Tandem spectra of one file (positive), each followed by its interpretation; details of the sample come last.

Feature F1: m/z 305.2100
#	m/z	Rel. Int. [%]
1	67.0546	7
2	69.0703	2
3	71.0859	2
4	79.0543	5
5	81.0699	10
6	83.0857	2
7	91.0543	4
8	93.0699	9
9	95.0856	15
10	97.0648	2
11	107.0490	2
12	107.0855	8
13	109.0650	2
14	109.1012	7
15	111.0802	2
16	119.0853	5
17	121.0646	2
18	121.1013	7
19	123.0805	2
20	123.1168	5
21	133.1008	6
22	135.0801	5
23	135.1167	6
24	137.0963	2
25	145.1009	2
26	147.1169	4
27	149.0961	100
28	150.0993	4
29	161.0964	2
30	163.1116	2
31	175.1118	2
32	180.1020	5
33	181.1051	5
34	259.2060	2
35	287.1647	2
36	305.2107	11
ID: Ion formula probably C19H29O3+. Confidence 0.78. tR 6.8 min.
Annotated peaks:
67.0546 C5H7+
79.0543 C6H7+
81.0699 C6H9+
93.0699 C7H9+
95.0856 C7H11+
107.0855 C8H11+
109.1012 C8H13+
119.0853 C9H11+
123.1168 C9H15+
133.1008 C10H13+
135.0801 C9H11O+
135.1167 C10H15+
147.1169 C11H15+
149.0961 C10H13O+
305.2107 precursor

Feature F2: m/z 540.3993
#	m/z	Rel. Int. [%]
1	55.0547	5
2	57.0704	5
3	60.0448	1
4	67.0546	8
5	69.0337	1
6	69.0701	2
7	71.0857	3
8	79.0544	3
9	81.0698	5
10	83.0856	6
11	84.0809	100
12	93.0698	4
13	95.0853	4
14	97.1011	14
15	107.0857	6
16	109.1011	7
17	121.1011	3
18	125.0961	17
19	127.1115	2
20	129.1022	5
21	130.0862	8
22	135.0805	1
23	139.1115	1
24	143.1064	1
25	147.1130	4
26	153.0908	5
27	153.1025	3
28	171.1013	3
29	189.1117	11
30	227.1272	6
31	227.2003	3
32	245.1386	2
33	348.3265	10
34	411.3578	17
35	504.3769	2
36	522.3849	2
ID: Likely formula C29H53N3O6 ([M+H]+, ion C29H54N3O6+). Class: Carboxylic acids and derivatives. Confidence 0.94. tR 6.8 min.
Candidates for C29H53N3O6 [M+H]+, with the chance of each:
CCCCCCCCC=CCCCCCCCC(=O)NCCCCC(NC(=O)CCC(N)C(=O)O)C(=O)O (in silico) (7%)
CCCCCCCCC=CCCCCCCCC(=O)NC(CCC(=O)NCCCCC(N)C(=O)O)C(=O)O (in silico) (4%)
none of these (89%)
Annotated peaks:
55.0547 C4H7+
57.0704 C4H9+
67.0546 C5H7+
81.0698 C6H9+
83.0856 C6H11+
84.0809 C5H10N+
95.0853 C7H11+
97.1011 C7H13+
107.0857 C8H11+
109.1011 C8H13+
125.0961 C8H13O+
129.1022 C6H13N2O+
130.0862 C6H12NO2+
147.1130 C6H15N2O2+
153.0908 C9H13O2+
189.1117 C9H17O4+
227.1272 C12H19O4+
348.3265 C23H42NO+
411.3578 C24H47N2O3+

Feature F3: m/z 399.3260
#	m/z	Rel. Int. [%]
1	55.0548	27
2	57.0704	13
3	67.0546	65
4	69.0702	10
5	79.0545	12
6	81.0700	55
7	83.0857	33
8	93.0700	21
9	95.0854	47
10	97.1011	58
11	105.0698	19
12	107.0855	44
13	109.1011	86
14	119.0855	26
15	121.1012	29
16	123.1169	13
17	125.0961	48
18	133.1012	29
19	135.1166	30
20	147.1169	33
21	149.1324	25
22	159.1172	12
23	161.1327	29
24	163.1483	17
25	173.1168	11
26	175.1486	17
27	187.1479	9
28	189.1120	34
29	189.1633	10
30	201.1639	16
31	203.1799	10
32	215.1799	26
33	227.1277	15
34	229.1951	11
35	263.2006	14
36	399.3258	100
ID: The ion is C27H43O2+. Class: Steroids and steroid derivatives. Confidence 1.00. tR 6.8 min.
Annotated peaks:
55.0548 C4H7+
57.0704 C4H9+
67.0546 C5H7+
69.0702 C5H9+
79.0545 C6H7+
81.0700 C6H9+
83.0857 C6H11+
93.0700 C7H9+
95.0854 C7H11+
97.1011 C7H13+
105.0698 C8H9+
107.0855 C8H11+
109.1011 C8H13+
119.0855 C9H11+
123.1169 C9H15+
125.0961 C8H13O+
133.1012 C10H13+
135.1166 C10H15+
147.1169 C11H15+
149.1324 C11H17+
159.1172 C12H15+
161.1327 C12H17+
163.1483 C12H19+
175.1486 C13H19+
187.1479 C14H19+
189.1633 C14H21+
201.1639 C15H21+
203.1799 C15H23+
215.1799 C16H23+
229.1951 C17H25+
263.2006 C17H27O2+
399.3258 precursor

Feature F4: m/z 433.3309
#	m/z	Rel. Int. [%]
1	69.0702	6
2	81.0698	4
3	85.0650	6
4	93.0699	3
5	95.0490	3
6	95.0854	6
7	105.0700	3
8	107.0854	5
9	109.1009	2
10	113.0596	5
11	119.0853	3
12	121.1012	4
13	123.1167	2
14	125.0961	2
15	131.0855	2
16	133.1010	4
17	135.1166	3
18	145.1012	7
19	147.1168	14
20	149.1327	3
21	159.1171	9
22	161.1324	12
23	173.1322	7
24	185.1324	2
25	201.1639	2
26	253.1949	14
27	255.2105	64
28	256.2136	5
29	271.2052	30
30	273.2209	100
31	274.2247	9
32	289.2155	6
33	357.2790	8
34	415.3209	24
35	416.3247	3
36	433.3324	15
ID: Level 3: related to the [M+H]+ ion of Tigogenin, CC1CCC2(OC1)OC1CC3C4CCC5CC(O)CCC5(C)C4CCC3(C)C1C2C, with +O (+15.9949 Da). 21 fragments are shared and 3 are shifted. That gives C27H44O4 ([M+H]+). The scaffold is a hypothesis. tR 6.8 min.
Annotated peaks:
69.0702 C5H9+
81.0698 C6H9+
85.0650 C5H9O+
93.0699 C7H9+
95.0490 C6H7O+
95.0854 C7H11+
105.0700 C8H9+
107.0854 C8H11+
109.1009 C8H13+
119.0853 C9H11+
123.1167 C9H15+
125.0961 C8H13O+
131.0855 C10H11+
133.1010 C10H13+
135.1166 C10H15+
145.1012 C11H13+
147.1168 C11H15+
149.1327 C11H17+
159.1171 C12H15+
161.1324 C12H17+
173.1322 C13H17+
255.2105 C19H27+
271.2052 C19H27O+
273.2209 C19H29O+
289.2155 C19H29O2+
433.3324 precursor

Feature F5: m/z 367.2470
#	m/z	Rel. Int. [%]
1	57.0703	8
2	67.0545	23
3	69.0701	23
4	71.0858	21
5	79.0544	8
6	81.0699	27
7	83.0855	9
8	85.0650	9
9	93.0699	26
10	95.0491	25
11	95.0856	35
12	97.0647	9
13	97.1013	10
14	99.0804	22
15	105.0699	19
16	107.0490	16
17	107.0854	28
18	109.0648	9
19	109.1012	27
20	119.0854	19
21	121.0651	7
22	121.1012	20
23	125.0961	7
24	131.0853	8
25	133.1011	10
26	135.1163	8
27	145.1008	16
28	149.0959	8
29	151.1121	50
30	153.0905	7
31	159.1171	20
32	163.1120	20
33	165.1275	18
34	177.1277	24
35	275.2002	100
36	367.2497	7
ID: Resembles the [M+H-H2O]+ spectrum of FA 18:2;O3 (m/z 311.2217); the precursor differs by +C3H4O. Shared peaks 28, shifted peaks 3. Ion formula C21H35O5+. Treat the relationship as a lead only. tR 6.8 min.
Annotated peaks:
67.0545 C5H7+
69.0701 C5H9+
79.0544 C6H7+
81.0699 C6H9+
83.0855 C6H11+
93.0699 C7H9+
95.0491 C6H7O+
95.0856 C7H11+
97.0647 C6H9O+
97.1013 C7H13+
105.0699 C8H9+
107.0854 C8H11+
109.0648 C7H9O+
109.1012 C8H13+
119.0854 C9H11+
125.0961 C8H13O+
131.0853 C10H11+
133.1011 C10H13+
135.1163 C10H15+
145.1008 C11H13+
149.0959 C10H13O+
151.1121 C10H15O+
153.0905 C9H13O2+
159.1171 C12H15+
163.1120 C11H15O+
165.1275 C11H17O+
177.1277 C12H17O+
275.2002 C18H27O2+
367.2497 precursor

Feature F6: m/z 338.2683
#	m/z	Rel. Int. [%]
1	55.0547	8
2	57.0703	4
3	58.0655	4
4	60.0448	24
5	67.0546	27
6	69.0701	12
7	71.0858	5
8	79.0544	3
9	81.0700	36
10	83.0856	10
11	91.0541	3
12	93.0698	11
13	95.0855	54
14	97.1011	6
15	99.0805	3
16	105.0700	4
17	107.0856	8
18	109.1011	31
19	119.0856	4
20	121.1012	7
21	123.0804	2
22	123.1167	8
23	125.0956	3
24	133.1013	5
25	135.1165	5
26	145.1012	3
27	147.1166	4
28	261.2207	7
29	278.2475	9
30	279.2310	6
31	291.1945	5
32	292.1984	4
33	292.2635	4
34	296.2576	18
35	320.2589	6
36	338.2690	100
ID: The ion is C20H36NO3+. Confidence 1.00. tR 6.8 min.
Annotated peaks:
55.0547 C4H7+
57.0703 C4H9+
58.0655 C3H8N+
60.0448 C2H6NO+
67.0546 C5H7+
69.0701 C5H9+
71.0858 C5H11+
79.0544 C6H7+
81.0700 C6H9+
83.0856 C6H11+
91.0541 C7H7+
93.0698 C7H9+
95.0855 C7H11+
97.1011 C7H13+
99.0805 C6H11O+
105.0700 C8H9+
107.0856 C8H11+
109.1011 C8H13+
119.0856 C9H11+
123.1167 C9H15+
125.0956 C8H13O+
133.1013 C10H13+
135.1165 C10H15+
145.1012 C11H13+
147.1166 C11H15+
261.2207 C18H29O+
278.2475 C18H32NO+
279.2310 C18H31O2+
292.2635 C19H34NO+
296.2576 C18H34NO2+
320.2589 C20H34NO2+
338.2690 precursor

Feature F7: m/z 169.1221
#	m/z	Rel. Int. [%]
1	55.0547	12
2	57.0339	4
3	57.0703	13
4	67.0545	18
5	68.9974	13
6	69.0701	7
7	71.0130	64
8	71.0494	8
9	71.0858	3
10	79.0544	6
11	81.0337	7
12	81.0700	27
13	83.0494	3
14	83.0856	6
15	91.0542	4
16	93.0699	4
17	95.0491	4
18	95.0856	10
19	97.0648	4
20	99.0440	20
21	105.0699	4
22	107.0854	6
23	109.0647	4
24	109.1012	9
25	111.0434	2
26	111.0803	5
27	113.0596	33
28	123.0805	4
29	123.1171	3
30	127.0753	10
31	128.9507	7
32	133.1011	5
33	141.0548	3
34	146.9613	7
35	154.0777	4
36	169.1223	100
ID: The ion is C10H17O2+. Confidence 1.00. tR 6.8 min.
Annotated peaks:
55.0547 C4H7+
57.0339 C3H5O+
57.0703 C4H9+
67.0545 C5H7+
68.9974 C3HO2+
69.0701 C5H9+
71.0130 C3H3O2+
71.0494 C4H7O+
71.0858 C5H11+
79.0544 C6H7+
81.0337 C5H5O+
81.0700 C6H9+
83.0494 C5H7O+
83.0856 C6H11+
91.0542 C7H7+
93.0699 C7H9+
95.0491 C6H7O+
95.0856 C7H11+
97.0648 C6H9O+
99.0440 C5H7O2+
105.0699 C8H9+
107.0854 C8H11+
109.0647 C7H9O+
109.1012 C8H13+
111.0803 C7H11O+
113.0596 C6H9O2+
123.0805 C8H11O+
123.1171 C9H15+
127.0753 C7H11O2+
133.1011 C10H13+
169.1223 precursor

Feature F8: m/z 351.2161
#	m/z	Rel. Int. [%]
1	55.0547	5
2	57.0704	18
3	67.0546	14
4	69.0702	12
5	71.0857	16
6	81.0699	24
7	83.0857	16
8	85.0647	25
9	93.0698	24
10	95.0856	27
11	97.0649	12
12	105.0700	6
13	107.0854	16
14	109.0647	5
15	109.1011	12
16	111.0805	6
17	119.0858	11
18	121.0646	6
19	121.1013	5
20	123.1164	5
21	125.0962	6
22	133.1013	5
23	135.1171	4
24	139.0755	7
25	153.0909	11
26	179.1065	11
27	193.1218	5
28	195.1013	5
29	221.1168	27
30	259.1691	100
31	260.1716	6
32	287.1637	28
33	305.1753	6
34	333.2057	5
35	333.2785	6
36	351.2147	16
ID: The ion is C20H31O5+. Confidence 0.99. tR 6.8 min.
Annotated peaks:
55.0547 C4H7+
57.0704 C4H9+
67.0546 C5H7+
69.0702 C5H9+
71.0857 C5H11+
81.0699 C6H9+
83.0857 C6H11+
85.0647 C5H9O+
93.0698 C7H9+
95.0856 C7H11+
97.0649 C6H9O+
105.0700 C8H9+
107.0854 C8H11+
109.0647 C7H9O+
109.1011 C8H13+
111.0805 C7H11O+
119.0858 C9H11+
121.0646 C8H9O+
123.1164 C9H15+
125.0962 C8H13O+
133.1013 C10H13+
135.1171 C10H15+
139.0755 C8H11O2+
153.0909 C9H13O2+
179.1065 C11H15O2+
193.1218 C12H17O2+
195.1013 C11H15O3+
221.1168 C13H17O3+
259.1691 C17H23O2+
287.1637 C18H23O3+
305.1753 C18H25O4+
333.2057 C20H29O4+
351.2147 precursor

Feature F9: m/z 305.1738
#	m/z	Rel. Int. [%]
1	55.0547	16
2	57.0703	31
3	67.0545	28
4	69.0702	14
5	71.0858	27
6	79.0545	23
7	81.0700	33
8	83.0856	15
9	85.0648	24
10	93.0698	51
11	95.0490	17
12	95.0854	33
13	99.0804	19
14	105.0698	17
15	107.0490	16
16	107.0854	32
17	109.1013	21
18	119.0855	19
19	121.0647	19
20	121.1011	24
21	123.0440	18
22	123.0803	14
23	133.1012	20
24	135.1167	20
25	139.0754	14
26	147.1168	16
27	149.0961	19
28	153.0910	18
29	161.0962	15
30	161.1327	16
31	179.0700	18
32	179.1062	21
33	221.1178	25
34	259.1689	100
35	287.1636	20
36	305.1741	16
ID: The ion is C18H25O4+. Confidence 0.97. tR 6.9 min.
Annotated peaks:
55.0547 C4H7+
57.0703 C4H9+
67.0545 C5H7+
69.0702 C5H9+
71.0858 C5H11+
79.0545 C6H7+
81.0700 C6H9+
83.0856 C6H11+
85.0648 C5H9O+
93.0698 C7H9+
95.0490 C6H7O+
95.0854 C7H11+
99.0804 C6H11O+
105.0698 C8H9+
107.0490 C7H7O+
107.0854 C8H11+
109.1013 C8H13+
119.0855 C9H11+
121.0647 C8H9O+
123.0440 C7H7O2+
123.0803 C8H11O+
133.1012 C10H13+
135.1167 C10H15+
139.0754 C8H11O2+
147.1168 C11H15+
149.0961 C10H13O+
153.0910 C9H13O2+
161.0962 C11H13O+
161.1327 C12H17+
179.0700 C10H11O3+
179.1062 C11H15O2+
221.1178 C13H17O3+
259.1689 C17H23O2+
287.1636 C18H23O3+
305.1741 precursor

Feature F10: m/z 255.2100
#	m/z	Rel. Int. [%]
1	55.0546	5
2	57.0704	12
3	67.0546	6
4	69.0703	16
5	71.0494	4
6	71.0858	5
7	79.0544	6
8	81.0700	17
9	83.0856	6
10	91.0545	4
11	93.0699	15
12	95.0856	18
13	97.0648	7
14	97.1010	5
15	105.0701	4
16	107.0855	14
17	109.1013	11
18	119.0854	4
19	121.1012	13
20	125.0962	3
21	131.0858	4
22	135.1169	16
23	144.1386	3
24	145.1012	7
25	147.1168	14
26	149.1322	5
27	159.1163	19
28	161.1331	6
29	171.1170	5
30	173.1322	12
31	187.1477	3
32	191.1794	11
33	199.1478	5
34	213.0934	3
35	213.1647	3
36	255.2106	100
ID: The ion is C19H27+. Confidence 1.00. tR 6.9 min.
Annotated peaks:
55.0546 C4H7+
57.0704 C4H9+
67.0546 C5H7+
69.0703 C5H9+
71.0858 C5H11+
79.0544 C6H7+
81.0700 C6H9+
83.0856 C6H11+
91.0545 C7H7+
93.0699 C7H9+
95.0856 C7H11+
97.1010 C7H13+
105.0701 C8H9+
107.0855 C8H11+
109.1013 C8H13+
119.0854 C9H11+
131.0858 C10H11+
135.1169 C10H15+
145.1012 C11H13+
147.1168 C11H15+
149.1322 C11H17+
159.1163 C12H15+
161.1331 C12H17+
171.1170 C13H15+
173.1322 C13H17+
187.1477 C14H19+
191.1794 C14H23+
199.1478 C15H19+
255.2106 precursor

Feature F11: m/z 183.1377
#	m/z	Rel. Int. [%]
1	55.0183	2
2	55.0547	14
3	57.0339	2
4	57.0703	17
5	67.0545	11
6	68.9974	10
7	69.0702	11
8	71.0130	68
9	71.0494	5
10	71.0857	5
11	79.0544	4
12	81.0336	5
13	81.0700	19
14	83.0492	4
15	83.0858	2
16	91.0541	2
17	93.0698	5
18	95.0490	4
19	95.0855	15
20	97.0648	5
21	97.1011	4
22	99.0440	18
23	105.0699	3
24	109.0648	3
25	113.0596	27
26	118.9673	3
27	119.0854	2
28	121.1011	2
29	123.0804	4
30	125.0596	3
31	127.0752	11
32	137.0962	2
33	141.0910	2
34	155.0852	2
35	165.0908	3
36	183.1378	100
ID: The ion is C11H19O2+. Confidence 1.00. tR 6.9 min.
Annotated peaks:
55.0547 C4H7+
57.0703 C4H9+
67.0545 C5H7+
68.9974 C3HO2+
69.0702 C5H9+
71.0130 C3H3O2+
71.0494 C4H7O+
71.0857 C5H11+
79.0544 C6H7+
81.0336 C5H5O+
81.0700 C6H9+
83.0492 C5H7O+
93.0698 C7H9+
95.0490 C6H7O+
95.0855 C7H11+
97.0648 C6H9O+
97.1011 C7H13+
99.0440 C5H7O2+
105.0699 C8H9+
109.0648 C7H9O+
113.0596 C6H9O2+
123.0804 C8H11O+
125.0596 C7H9O2+
127.0752 C7H11O2+
183.1378 precursor

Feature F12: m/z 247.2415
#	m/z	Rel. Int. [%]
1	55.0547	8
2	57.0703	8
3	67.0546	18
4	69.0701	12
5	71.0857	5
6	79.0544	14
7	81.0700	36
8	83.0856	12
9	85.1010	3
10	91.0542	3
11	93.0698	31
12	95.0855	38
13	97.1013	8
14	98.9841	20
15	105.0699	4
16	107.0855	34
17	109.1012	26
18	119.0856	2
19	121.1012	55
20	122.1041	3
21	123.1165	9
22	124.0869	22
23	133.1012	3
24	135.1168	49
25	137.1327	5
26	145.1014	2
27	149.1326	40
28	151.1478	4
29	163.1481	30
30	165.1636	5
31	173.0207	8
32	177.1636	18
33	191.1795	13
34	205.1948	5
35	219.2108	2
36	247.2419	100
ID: The ion is C18H31+. Confidence 1.00. tR 6.9 min.
Annotated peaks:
55.0547 C4H7+
57.0703 C4H9+
67.0546 C5H7+
69.0701 C5H9+
71.0857 C5H11+
79.0544 C6H7+
81.0700 C6H9+
83.0856 C6H11+
85.1010 C6H13+
91.0542 C7H7+
93.0698 C7H9+
95.0855 C7H11+
97.1013 C7H13+
105.0699 C8H9+
107.0855 C8H11+
109.1012 C8H13+
123.1165 C9H15+
133.1012 C10H13+
135.1168 C10H15+
137.1327 C10H17+
149.1326 C11H17+
151.1478 C11H19+
163.1481 C12H19+
165.1636 C12H21+
177.1636 C13H21+
191.1795 C14H23+
205.1948 C15H25+
247.2419 precursor

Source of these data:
Organism or sample type: Homo sapiens
Acquired on: Q Exactive
Treatment: sleep restriction/sleep loss
Material: stool
Method: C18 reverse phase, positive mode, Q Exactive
Extract: ethanol-water (9:1)
Time: visit 2
Study: ONR Primary - Stool
Accession: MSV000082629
